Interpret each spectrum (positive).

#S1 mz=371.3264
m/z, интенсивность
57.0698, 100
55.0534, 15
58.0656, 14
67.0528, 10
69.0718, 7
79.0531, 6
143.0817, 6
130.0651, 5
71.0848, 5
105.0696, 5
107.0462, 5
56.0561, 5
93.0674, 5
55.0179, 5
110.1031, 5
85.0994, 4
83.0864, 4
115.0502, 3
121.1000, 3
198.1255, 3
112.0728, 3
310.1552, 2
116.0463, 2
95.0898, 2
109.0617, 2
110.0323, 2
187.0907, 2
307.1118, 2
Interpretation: Ion formula C21H43N2O3+; adduct and structure open. Elutes at 135 s.
Peak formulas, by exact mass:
- 143.0817 C6H11N2O2+
- 130.0651 C9H8N+
- 107.0462 C2H7N2O3+
- 105.0696 C8H9+
- 85.0994 C6H13+
- 79.0531 C6H7+
- 71.0848 C5H11+
- 67.0528 C5H7+
- 58.0656 C3H8N+
- 57.0698 C4H9+
- 55.0534 C4H7+
- 55.0179 C3H3O+

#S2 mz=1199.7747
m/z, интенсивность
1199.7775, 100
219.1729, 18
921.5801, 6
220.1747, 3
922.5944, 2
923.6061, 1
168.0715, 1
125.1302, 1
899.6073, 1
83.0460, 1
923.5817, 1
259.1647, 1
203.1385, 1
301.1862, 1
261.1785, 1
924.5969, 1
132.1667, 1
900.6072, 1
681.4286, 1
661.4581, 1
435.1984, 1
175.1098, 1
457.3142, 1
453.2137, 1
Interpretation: Best structure, with high confidence: Antioxidant 1010, CC(C)(C)c1cc(CCC(=O)OCC(COC(=O)CCc2cc(C(C)(C)C)c(O)c(C(C)(C)C)c2)(COC(=O)CCc2cc(C(C)(C)C)c(O)c(C(C)(C)C)c2)COC(=O)CCc2cc(C(C)(C)C)c(O)c(C(C)(C)C)c2)cc(C(C)(C)C)c1O (C73H108O12, [M+Na]+). Elutes at 201 s.
Structure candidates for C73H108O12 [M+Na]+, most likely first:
- Antioxidant 1010, CC(C)(C)c1cc(CCC(=O)OCC(COC(=O)CCc2cc(C(C)(C)C)c(O)c(C(C)(C)C)c2)(COC(=O)CCc2cc(C(C)(C)C)c(O)c(C(C)(C)C)c2)COC(=O)CCc2cc(C(C)(C)C)c(O)c(C(C)(C)C)c2)cc(C(C)(C)C)c1O (0.90)
- none of these (0.10)
Peak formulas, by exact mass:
- 1199.7775 precursor
- 259.1647 C15H24NaO2+
- 203.1385 C12H20NaO+
- 83.0460 C3H8NaO+

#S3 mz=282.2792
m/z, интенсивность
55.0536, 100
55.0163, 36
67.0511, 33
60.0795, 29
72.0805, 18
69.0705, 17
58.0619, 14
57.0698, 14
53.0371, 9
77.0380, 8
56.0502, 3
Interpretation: Ion formula C18H36NO+; adduct and structure open. May be an in-source fragment. Elutes at 178 s.
Peak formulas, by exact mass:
- 77.0380 C6H5+
- 72.0805 C4H10N+
- 69.0705 C5H9+
- 60.0795 C3H10N+
- 57.0698 C4H9+
- 55.0536 C4H7+
- 55.0163 C3H3O+
- 53.0371 C4H5+

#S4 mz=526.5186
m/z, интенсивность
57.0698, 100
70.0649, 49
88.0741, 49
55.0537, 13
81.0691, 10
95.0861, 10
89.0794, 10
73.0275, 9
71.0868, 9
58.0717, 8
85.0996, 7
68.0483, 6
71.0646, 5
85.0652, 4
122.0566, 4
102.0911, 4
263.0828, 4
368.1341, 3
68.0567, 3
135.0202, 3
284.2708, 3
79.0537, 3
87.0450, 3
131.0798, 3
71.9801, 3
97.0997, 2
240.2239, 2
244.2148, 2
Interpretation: Ion formula C33H68NO3+; adduct and structure open. Elutes at 207 s.
Peak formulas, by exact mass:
- 95.0861 C7H11+
- 85.0996 C6H13+
- 85.0652 C5H9O+
- 81.0691 C6H9+
- 73.0275 C3H5O2+
- 71.0868 C5H11+
- 57.0698 C4H9+
- 55.0537 C4H7+

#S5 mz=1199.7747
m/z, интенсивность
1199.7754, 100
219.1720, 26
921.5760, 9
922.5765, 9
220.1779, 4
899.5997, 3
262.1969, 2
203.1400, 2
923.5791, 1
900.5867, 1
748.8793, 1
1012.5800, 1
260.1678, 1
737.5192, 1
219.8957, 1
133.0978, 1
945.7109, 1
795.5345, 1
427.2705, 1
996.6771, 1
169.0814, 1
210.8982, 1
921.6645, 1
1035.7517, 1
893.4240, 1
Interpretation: Best structure, with high confidence: Antioxidant 1010, CC(C)(C)c1cc(CCC(=O)OCC(COC(=O)CCc2cc(C(C)(C)C)c(O)c(C(C)(C)C)c2)(COC(=O)CCc2cc(C(C)(C)C)c(O)c(C(C)(C)C)c2)COC(=O)CCc2cc(C(C)(C)C)c(O)c(C(C)(C)C)c2)cc(C(C)(C)C)c1O (C73H108O12, [M+Na]+). Elutes at 200 s.
Structure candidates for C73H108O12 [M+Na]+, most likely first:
- Antioxidant 1010, CC(C)(C)c1cc(CCC(=O)OCC(COC(=O)CCc2cc(C(C)(C)C)c(O)c(C(C)(C)C)c2)(COC(=O)CCc2cc(C(C)(C)C)c(O)c(C(C)(C)C)c2)COC(=O)CCc2cc(C(C)(C)C)c(O)c(C(C)(C)C)c2)cc(C(C)(C)C)c1O (0.90)
- none of these (0.10)
Peak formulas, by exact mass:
- 1199.7754 precursor
- 203.1400 C12H20NaO+

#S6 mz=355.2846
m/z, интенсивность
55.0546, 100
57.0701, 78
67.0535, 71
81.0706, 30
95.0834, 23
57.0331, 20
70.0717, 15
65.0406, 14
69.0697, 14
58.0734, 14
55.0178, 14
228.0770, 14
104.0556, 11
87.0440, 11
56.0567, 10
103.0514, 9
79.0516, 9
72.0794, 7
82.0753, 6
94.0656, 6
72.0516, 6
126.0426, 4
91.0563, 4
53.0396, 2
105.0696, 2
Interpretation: Ion formula C21H39O4+; adduct and structure open. Elutes at 148 s.
Peak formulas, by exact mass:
- 87.0440 C4H7O2+
- 81.0706 C6H9+
- 69.0697 C5H9+
- 67.0535 C5H7+
- 57.0701 C4H9+
- 57.0331 C3H5O+
- 55.0546 C4H7+
- 55.0178 C3H3O+

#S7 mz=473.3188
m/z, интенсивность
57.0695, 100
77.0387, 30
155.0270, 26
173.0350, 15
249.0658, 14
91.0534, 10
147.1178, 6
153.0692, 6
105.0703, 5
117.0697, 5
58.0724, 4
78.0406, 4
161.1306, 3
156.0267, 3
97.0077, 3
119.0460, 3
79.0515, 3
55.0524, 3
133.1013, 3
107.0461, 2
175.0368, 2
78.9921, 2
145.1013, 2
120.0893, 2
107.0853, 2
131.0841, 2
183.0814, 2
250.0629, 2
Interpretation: Ion formula C29H46O3P+; adduct and structure open. Elutes at 186 s.
Peak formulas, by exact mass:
- 249.0658 C13H14O3P+
- 173.0350 C7H10O3P+
- 153.0692 C12H9+
- 147.1178 C11H15+
- 117.0697 C9H9+
- 105.0703 C8H9+
- 91.0534 C7H7+
- 77.0387 C6H5+
- 57.0695 C4H9+

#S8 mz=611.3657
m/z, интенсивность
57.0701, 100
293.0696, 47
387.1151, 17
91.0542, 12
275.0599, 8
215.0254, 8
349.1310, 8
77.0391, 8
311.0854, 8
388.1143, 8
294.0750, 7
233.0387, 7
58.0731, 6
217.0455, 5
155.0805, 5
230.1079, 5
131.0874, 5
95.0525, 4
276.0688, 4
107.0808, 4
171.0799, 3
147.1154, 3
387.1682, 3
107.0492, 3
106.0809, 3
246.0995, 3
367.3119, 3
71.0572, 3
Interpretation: C40H52O3P+; most likely C40H51O3P as [M+H]+. No structure assigned. Elutes at 196 s.
Structure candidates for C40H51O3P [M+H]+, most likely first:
- CC(C)(C)c1ccc(OP(=O)(Oc2ccc(C(C)(C)C)cc2C(C)(C)C)c2ccc(-c3ccccc3)cc2)c(C(C)(C)C)c1 (0.07)
- CC(C)(C)c1ccc(OP(Oc2ccccc2-c2ccccc2)Oc2ccc(C(C)(C)C)cc2C(C)(C)C)c(C(C)(C)C)c1 (in silico) (0.05)
- CC(C)(C)c1ccc(OP(Oc2ccc(-c3ccccc3)cc2)Oc2ccc(C(C)(C)C)cc2C(C)(C)C)c(C(C)(C)C)c1 (in silico) (0.03)
- none of these (0.85)
Peak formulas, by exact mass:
- 387.1151 C24H20O3P+
- 91.0542 C7H7+
- 77.0391 C6H5+
- 57.0701 C4H9+

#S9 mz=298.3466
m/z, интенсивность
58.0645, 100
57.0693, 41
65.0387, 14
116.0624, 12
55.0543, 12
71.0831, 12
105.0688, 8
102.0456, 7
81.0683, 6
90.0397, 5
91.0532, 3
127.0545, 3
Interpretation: Ion formula C20H44N+; adduct and structure open. Elutes at 161 s.
Peak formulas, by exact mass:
- 58.0645 C3H8N+
- 57.0693 C4H9+
- 55.0543 C4H7+

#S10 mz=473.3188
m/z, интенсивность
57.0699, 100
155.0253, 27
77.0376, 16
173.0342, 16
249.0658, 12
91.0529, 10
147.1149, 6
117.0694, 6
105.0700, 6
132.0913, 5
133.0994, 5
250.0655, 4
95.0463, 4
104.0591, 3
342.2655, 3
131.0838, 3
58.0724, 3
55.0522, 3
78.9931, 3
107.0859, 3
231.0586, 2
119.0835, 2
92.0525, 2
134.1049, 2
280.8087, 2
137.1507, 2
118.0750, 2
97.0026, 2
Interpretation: C29H46O3P+; most likely C29H45O3P as [M+H]+. No structure assigned. Elutes at 185 s.
Structure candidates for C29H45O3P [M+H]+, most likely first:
- CC(C)(C)c1ccc(OP(C)(=O)Oc2ccc(C(C)(C)C)cc2C(C)(C)C)c(C(C)(C)C)c1 (0.30)
- bis(2,4-ditert-butylphenyl) methyl phosphite, COP(Oc1ccc(C(C)(C)C)cc1C(C)(C)C)Oc1ccc(C(C)(C)C)cc1C(C)(C)C (0.27)
- bis[4-tert-butyl-2-(2-methylpropyl)phenyl] methyl phosphite, COP(Oc1ccc(C(C)(C)C)cc1CC(C)C)Oc1ccc(C(C)(C)C)cc1CC(C)C (0.05)
- Cc1cc(C(C)(C)C)cc(C(C)(C)C)c1OP(O)Oc1ccc(C(C)(C)C)cc1C(C)(C)C (0.04)
- none of these (0.34)
Peak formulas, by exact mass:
- 249.0658 C13H14O3P+
- 173.0342 C7H10O3P+
- 147.1149 C11H15+
- 133.0994 C10H13+
- 117.0694 C9H9+
- 105.0700 C8H9+
- 91.0529 C7H7+
- 77.0376 C6H5+
- 57.0699 C4H9+

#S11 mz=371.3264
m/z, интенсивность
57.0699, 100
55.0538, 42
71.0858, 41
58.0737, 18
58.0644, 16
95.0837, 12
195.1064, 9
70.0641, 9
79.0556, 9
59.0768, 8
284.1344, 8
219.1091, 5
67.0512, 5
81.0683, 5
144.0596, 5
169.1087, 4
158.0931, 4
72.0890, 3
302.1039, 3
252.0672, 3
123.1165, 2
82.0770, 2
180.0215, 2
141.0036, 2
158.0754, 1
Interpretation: Ion formula C21H43N2O3+; adduct and structure open. Elutes at 134 s.
Peak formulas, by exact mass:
- 95.0837 C7H11+
- 81.0683 C6H9+
- 79.0556 C6H7+
- 71.0858 C5H11+
- 70.0641 C4H8N+
- 58.0644 C3H8N+
- 57.0699 C4H9+
- 55.0538 C4H7+

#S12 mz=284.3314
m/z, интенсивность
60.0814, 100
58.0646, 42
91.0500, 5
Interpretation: Ion formula C19H42N+; adduct and structure open. Elutes at 168 s.
Peak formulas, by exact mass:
- 60.0814 C3H10N+
- 58.0646 C3H8N+

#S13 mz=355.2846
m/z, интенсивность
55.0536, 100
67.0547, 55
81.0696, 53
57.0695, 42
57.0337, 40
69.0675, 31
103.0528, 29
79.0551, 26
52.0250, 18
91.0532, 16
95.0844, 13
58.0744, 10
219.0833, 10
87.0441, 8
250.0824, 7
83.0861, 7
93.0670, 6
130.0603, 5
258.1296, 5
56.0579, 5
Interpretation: Ion formula C21H39O4+; adduct and structure open. Elutes at 147 s.
Peak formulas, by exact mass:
- 103.0528 C8H7+
- 95.0844 C7H11+
- 91.0532 C7H7+
- 87.0441 C4H7O2+
- 83.0861 C6H11+
- 81.0696 C6H9+
- 79.0551 C6H7+
- 67.0547 C5H7+
- 57.0695 C4H9+
- 57.0337 C3H5O+
- 55.0536 C4H7+

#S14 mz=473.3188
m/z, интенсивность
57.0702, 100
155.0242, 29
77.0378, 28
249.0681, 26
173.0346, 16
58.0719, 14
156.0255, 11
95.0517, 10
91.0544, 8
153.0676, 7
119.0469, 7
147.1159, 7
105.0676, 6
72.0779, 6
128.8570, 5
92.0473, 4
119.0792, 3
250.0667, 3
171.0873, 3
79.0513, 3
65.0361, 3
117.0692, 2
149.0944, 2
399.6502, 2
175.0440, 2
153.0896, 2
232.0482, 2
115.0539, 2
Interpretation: Ion formula C29H46O3P+; adduct and structure open. Elutes at 186 s.
Peak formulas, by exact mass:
- 173.0346 C7H10O3P+
- 153.0676 C5H14O3P+
- 147.1159 C11H15+
- 91.0544 C7H7+
- 77.0378 C6H5+
- 57.0702 C4H9+

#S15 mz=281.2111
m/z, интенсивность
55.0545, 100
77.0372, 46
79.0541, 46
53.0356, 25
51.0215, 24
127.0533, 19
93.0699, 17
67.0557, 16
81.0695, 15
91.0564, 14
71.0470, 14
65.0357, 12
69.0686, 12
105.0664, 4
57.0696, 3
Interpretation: Ion formula C17H29O3+; adduct and structure open. Elutes at 135 s.
Peak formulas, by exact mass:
- 127.0533 C10H7+
- 93.0699 C7H9+
- 81.0695 C6H9+
- 79.0541 C6H7+
- 77.0372 C6H5+
- 69.0686 C5H9+
- 55.0545 C4H7+
- 51.0215 C4H3+

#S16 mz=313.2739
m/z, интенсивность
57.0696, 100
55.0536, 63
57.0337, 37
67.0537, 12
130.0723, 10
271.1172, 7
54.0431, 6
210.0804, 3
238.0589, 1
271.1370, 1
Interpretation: Ion formula C19H37O3+; adduct and structure open. Elutes at 163 s.
Structure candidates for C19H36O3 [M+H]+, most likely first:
- Glycidyl Palmitate, CCCCCCCCCCCCCCCC(=O)OCC1CO1 (0.09)
- none of these (0.91)
Peak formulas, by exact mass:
- 67.0537 C5H7+
- 57.0696 C4H9+
- 57.0337 C3H5O+
- 55.0536 C4H7+

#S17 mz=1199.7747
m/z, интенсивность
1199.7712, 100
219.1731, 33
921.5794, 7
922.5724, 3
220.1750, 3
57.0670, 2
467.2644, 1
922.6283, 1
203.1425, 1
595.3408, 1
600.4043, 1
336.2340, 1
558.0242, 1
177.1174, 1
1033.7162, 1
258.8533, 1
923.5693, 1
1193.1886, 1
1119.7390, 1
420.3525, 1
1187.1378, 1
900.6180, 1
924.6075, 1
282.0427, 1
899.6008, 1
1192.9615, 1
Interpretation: Best structure, with high confidence: Antioxidant 1010, CC(C)(C)c1cc(CCC(=O)OCC(COC(=O)CCc2cc(C(C)(C)C)c(O)c(C(C)(C)C)c2)(COC(=O)CCc2cc(C(C)(C)C)c(O)c(C(C)(C)C)c2)COC(=O)CCc2cc(C(C)(C)C)c(O)c(C(C)(C)C)c2)cc(C(C)(C)C)c1O (C73H108O12, [M+Na]+). Elutes at 202 s.
Structure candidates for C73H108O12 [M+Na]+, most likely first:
- Antioxidant 1010, CC(C)(C)c1cc(CCC(=O)OCC(COC(=O)CCc2cc(C(C)(C)C)c(O)c(C(C)(C)C)c2)(COC(=O)CCc2cc(C(C)(C)C)c(O)c(C(C)(C)C)c2)COC(=O)CCc2cc(C(C)(C)C)c(O)c(C(C)(C)C)c2)cc(C(C)(C)C)c1O (0.91)
- none of these (0.09)

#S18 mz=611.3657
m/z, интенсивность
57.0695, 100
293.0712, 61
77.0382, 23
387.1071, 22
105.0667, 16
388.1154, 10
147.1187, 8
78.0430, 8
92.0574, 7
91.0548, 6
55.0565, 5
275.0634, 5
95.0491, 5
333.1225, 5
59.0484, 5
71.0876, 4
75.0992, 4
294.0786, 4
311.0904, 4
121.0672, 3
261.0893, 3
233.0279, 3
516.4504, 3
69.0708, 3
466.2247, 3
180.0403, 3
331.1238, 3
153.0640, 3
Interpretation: C40H52O3P+; most likely C40H51O3P as [M+H]+. No structure assigned. Elutes at 197 s.
Structure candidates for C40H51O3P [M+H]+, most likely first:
- CC(C)(C)c1ccc(OP(=O)(Oc2ccc(C(C)(C)C)cc2C(C)(C)C)c2ccc(-c3ccccc3)cc2)c(C(C)(C)C)c1 (0.07)
- CC(C)(C)c1ccc(OP(Oc2ccccc2-c2ccccc2)Oc2ccc(C(C)(C)C)cc2C(C)(C)C)c(C(C)(C)C)c1 (in silico) (0.05)
- CC(C)(C)c1ccc(OP(Oc2ccc(-c3ccccc3)cc2)Oc2ccc(C(C)(C)C)cc2C(C)(C)C)c(C(C)(C)C)c1 (in silico) (0.03)
- none of these (0.85)
Peak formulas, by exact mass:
- 91.0548 C7H7+
- 77.0382 C6H5+
- 57.0695 C4H9+

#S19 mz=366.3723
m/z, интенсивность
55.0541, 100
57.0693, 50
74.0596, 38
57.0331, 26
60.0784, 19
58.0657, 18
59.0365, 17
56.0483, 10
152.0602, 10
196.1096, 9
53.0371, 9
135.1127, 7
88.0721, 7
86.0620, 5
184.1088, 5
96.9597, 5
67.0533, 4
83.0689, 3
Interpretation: Formula C24H47NO ([M+H]+), rings plus double bonds: 2. No structure assigned. Elutes at 198 s.
Peak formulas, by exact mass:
- 74.0596 C3H8NO+
- 67.0533 C5H7+
- 58.0657 C3H8N+
- 57.0693 C4H9+
- 57.0331 C3H5O+
- 56.0483 C3H6N+
- 55.0541 C4H7+
- 53.0371 C4H5+

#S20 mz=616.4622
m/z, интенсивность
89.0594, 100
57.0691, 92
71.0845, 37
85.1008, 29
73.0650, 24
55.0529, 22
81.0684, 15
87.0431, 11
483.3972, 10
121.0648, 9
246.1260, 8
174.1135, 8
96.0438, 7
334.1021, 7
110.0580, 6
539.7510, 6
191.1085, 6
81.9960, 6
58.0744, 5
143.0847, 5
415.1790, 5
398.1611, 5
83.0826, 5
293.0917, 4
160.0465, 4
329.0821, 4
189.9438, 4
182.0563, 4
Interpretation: C30H66NO11+; most likely C30H62O11 as [M+NH4]+. No structure assigned. Likely class: Organooxygen compounds. Elutes at 138 s.
Structure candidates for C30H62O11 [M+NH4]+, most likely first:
- CCCCCCCCCCOCCOCCOCCOCCOCCOCCOCCOCCOCCOCCO (0.49)
- none of these (0.51)
Peak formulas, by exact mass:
- 174.1135 C8H16NO3+
- 143.0847 C11H11+
- 121.0648 C8H9O+
- 89.0594 C4H9O2+
- 87.0431 C4H7O2+
- 85.1008 C6H13+
- 81.0684 C6H9+
- 73.0650 C4H9O+
- 71.0845 C5H11+
- 57.0691 C4H9+
- 55.0529 C4H7+

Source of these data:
Organism or sample type: Antarctic bacteria
Mass spectrometer: Agilent QTOF
This injection: medium: CGA; treatment: lipopolysaccharide (LPS)
Dataset: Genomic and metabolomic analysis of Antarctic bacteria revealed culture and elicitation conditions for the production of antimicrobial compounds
